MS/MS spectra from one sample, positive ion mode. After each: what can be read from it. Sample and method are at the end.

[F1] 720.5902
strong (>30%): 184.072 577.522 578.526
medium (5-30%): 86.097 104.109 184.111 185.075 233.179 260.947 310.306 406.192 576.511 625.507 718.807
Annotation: ether phosphatidylcholine; PC O-32:0; C40H82NO7P; [M+H]+. Elutes at 9.3 min.
Peaks: 578.526: C33H73NO4P+; 577.522: C37H69O4+; 576.511: C33H71NO4P+; 184.072: C5H15NO4P+; 86.097: C5H12N+

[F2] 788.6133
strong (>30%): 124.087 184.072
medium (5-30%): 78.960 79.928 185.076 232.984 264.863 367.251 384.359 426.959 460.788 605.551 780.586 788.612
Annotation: [M+H]+ of PC 36:1, C44H86NO8P (rule-based lipid annotation). Elutes at 13.2 min.
Peaks: 788.612: precursor; 605.551: C39H73O4+; 232.984: C7H6O7P+; 184.072: C5H15NO4P+

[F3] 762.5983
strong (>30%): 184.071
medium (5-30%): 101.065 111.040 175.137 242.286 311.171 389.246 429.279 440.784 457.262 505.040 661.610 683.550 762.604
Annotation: phosphatidylcholine; PC 34:0; C42H84NO8P; [M+H]+. Elutes at 10.3 min.

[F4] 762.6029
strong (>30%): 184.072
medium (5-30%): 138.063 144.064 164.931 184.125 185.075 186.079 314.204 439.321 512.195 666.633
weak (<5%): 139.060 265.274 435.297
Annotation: Lipid: PC 34:0 (C42H84NO8P, [M+H]+). Elutes at 8.4 min.
Peaks: 439.321: C22H48O6P+; 184.072: C5H15NO4P+; 144.064: C6H10NO3+; 139.060: C4H11O5+

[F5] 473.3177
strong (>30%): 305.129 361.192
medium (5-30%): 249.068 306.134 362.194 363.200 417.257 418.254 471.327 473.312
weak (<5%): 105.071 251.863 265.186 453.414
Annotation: C29H46O3P+; most likely C29H45O3P as [M+H]+. No structure assigned. Confidence 0.91. Elutes at 9.8 min.
Structure candidates for C29H45O3P [M+H]+, most likely first: 0.25 CC(C)(C)c1ccc(OP(C)(=O)Oc2ccc(C(C)(C)C)cc2C(C)(C)C)c(C(C)(C)C)c1; 0.14 bis(2,4-ditert-butylphenyl) methyl phosphite, COP(Oc1ccc(C(C)(C)C)cc1C(C)(C)C)Oc1ccc(C(C)(C)C)cc1C(C)(C)C; 0.11 Cc1cc(C(C)(C)C)c(OP(O)Oc2ccc(C(C)(C)C)cc2C(C)(C)C)c(C(C)(C)C)c1; 0.50 something else
Peaks: 417.257: C25H38O3P+; 361.192: C21H30O3P+; 305.129: C17H22O3P+; 105.071: C8H9+

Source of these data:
Study organism: Homo sapiens
Mass spectrometer: maXis
Preparation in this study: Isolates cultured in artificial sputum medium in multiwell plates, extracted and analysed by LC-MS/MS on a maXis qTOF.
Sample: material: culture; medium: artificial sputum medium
Title: CF Strains ASM Media
